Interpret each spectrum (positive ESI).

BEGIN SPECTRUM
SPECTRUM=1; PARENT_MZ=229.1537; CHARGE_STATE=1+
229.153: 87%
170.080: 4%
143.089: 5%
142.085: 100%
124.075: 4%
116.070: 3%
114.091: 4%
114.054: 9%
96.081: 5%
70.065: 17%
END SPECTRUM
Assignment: Composition C11H21N2O3+; not identified further. It comes off at 0.3 min.
Fragment ions: 70.065 C4H8N+ (loss of C7H13NO3); 96.081 C6H10N+ (loss of C5H11NO3); 114.054 C5H8NO2+ (loss of C6H13NO); 114.091 C6H12NO+ (loss of C5H9NO2); 124.075 C7H10NO+ (loss of C4H11NO2); 142.085 C7H12NO2+ (loss of C4H9NO); 229.153 precursor

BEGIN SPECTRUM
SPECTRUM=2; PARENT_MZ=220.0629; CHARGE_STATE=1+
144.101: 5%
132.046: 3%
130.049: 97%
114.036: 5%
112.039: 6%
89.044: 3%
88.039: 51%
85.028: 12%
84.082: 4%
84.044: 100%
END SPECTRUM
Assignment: Ion C8H14NO4S+, likely [M+H]+ of C8H13NO4S; structure open. Likely class: Carboxylic acids and derivatives. It comes off at 0.4 min.
Fragment ions: 84.044 C4H6NO+ (loss of C4H8O3S); 85.028 C4H5O2+ (loss of C4H9NO2S); 88.039 C3H6NO2+ (loss of C5H8O2S); 112.039 C5H6NO2+ (loss of C3H8O2S); 114.036 C5H8NS+ (loss of C3H6O4); 130.049 C5H8NO3+ (loss of C3H6OS); 144.101 C7H14NO2+ (loss of CO2S)

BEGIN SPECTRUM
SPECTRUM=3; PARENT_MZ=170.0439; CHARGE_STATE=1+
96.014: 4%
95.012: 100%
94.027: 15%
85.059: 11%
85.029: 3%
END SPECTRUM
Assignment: Composition C7H8NO4+; not identified further. It comes off at 0.6 min.
Fragment ions: 95.012 C5H3O2+ (loss of C2H5NO2)

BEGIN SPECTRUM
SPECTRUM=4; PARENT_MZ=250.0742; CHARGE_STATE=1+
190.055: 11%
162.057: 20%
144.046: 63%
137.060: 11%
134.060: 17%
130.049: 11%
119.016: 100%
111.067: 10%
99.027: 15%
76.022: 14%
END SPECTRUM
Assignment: Ion C9H16NO5S+, likely [M+H]+ of C9H15NO5S; structure open. Likely class: Carboxylic acids and derivatives. It comes off at 1.3 min.
Possible structures for C9H15NO5S [M+H]+ (probability): CC(=O)NC(CSCC(C)C(=O)O)C(=O)O (0.26); 2-(2-acetamido-2-carboxyethyl)sulfanylbutanoic acid, CCC(SCC(NC(C)=O)C(=O)O)C(=O)O (0.03); CC(=O)NC(CSCCCC(=O)O)C(=O)O (in silico) (0.03); other (0.68)
Fragment ions: 76.022 C2H6NS+ (loss of C7H10O5); 99.027 C5H7S+ (loss of C4H9NO5); 119.016 C4H7O2S+ (loss of C5H9NO3); 130.049 C5H8NO3+ (loss of C4H8O2S); 134.060 C8H8NO+ (loss of CH8O4S); 137.060 C8H9O2+ (loss of CH7NO3S); 144.046 C6H10NOS+ (loss of C3H6O4)

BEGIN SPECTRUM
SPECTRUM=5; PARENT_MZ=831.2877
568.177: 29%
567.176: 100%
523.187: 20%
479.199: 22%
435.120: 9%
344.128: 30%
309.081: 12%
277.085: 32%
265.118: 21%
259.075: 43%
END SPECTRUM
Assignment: No confident match or formula. It comes off at 2.0 min.

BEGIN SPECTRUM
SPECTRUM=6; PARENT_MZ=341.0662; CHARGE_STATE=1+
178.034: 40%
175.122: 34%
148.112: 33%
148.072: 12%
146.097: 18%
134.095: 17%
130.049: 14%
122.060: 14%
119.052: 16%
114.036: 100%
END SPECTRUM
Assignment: Ion C11H21N2O4S3+, likely [M+H]+ of C11H20N2O4S3; structure open. Likely class: Carboxylic acids and derivatives. It comes off at 2.5 min.
Possible structures for C11H20N2O4S3 [M+H]+ (probability): Thujan-3-ol, CC(=O)NC(CSC(S)=NCCCC[S+](C)[O-])C(=O)O (0.49); other (0.51)
Fragment ions: 114.036 C5H8NS+; 119.052 C5H11OS+; 122.060 C7H8NO+; 130.049 C5H8NO3+; 148.112 C10H14N+ (loss of CH7NO4S3); 175.122 C11H15N2+ (loss of H6O4S3); 178.034 C6H12NOS2+ (loss of C5H9NO3S)

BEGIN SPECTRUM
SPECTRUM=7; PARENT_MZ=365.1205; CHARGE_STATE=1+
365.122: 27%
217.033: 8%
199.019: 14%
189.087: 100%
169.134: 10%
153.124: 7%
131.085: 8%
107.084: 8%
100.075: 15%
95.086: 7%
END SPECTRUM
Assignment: Ion C16H22NaO8+, likely [M+Na]+ of C16H22O8; structure open. It comes off at 3.2 min.
Fragment ions: 95.086 C7H11+; 107.084 C8H11+; 131.085 C10H11+; 153.124 C8H18NaO+; 189.087 C10H14NaO2+ (loss of C6H8O6); 217.033 C8H9O7+ (loss of C8H13NaO); 365.122 precursor

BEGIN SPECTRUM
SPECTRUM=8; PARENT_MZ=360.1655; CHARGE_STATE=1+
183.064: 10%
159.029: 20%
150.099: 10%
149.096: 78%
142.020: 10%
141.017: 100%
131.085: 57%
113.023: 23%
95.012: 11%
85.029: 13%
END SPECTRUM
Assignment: Ion C16H26NO8+, likely [M+NH4]+ of C16H22O8; structure open. Likely class: Organooxygen compounds. It comes off at 3.2 min.
Fragment ions: 85.029 C4H5O2+; 95.012 C5H3O2+; 113.023 C5H5O3+; 131.085 C10H11+; 141.017 C6H5O4+; 149.096 C10H13O+; 159.029 C6H7O5+; 183.064 C9H11O4+ (loss of C7H15NO4)

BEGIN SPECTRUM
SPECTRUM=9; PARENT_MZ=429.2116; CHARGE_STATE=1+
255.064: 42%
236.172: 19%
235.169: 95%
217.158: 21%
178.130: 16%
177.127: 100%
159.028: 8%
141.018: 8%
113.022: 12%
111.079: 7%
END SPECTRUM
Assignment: Ion C21H33O9+, likely [M+H]+ of C21H32O9; structure open. It comes off at 3.2 min.
Fragment ions: 111.079 C7H11O+; 113.022 C5H5O3+; 141.018 C6H5O4+; 159.028 C6H7O5+; 177.127 C12H17O+; 217.158 C15H21O+; 235.169 C15H23O2+ (loss of C6H10O7)

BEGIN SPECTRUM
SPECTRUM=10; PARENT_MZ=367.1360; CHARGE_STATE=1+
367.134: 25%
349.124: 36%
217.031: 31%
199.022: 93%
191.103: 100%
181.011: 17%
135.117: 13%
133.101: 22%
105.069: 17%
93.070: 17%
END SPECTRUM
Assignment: Ion C16H24NaO8+, likely [M+Na]+ of C16H24O8; structure open. It comes off at 3.4 min.
Fragment ions: 93.070 C7H9+; 105.069 C8H9+; 133.101 C10H13+; 135.117 C10H15+; 181.011 C6H6NaO5+ (loss of C10H18O3); 191.103 C10H16NaO2+ (loss of C6H8O6); 199.022 C6H8NaO6+ (loss of C10H16O2); 217.031 C6H10NaO7+ (loss of C10H14O); 349.124 C16H22NaO7+ (loss of H2O); 367.134 precursor

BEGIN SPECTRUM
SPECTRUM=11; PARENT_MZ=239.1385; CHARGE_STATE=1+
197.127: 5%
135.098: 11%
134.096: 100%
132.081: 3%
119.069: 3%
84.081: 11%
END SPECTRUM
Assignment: Ion C12H19N2O3+, likely [M+H]+ of C12H18N2O3; structure open. Likely class: Carboxylic acids and derivatives. It comes off at 3.5 min.
Possible structures for C12H18N2O3 [M+H]+ (probability): CC(=O)NC(CCCCn1cccc1)C(=O)O (in silico) (0.21); other (0.79)
Fragment ions: 84.081 C5H10N+ (loss of C7H9NO3); 134.096 C9H12N+ (loss of C3H7NO3); 197.127 C10H17N2O2+ (loss of C2H2O)

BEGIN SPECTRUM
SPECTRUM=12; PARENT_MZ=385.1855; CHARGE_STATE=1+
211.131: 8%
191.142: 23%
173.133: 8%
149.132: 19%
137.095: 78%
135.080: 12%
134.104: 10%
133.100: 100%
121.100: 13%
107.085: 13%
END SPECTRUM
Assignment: Ion C19H29O8+, likely [M+H]+ of C19H28O8; structure open. Likely class: Fatty Acyls. It comes off at 3.5 min.
Possible structures for C19H28O8 [M+H]+ (probability): CC1=CC(=O)CC(C)(C)C1C=CC(C)OC1OC(C(=O)O)C(O)C(O)C1O (in silico) (0.13); other (0.87)
Fragment ions: 107.085 C8H11+; 121.100 C9H13+; 133.100 C10H13+; 135.080 C9H11O+; 137.095 C9H13O+; 149.132 C11H17+; 173.133 C13H17+; 191.142 C13H19O+ (loss of C6H10O7)

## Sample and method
Species: Homo sapiens
Acquired on: maXis
Run details: method: C18 RP-UHPLC, positive, Bruker maXis Impact; clinical group: pregnant; material: urine; treatment: before probiotic supplement
Project: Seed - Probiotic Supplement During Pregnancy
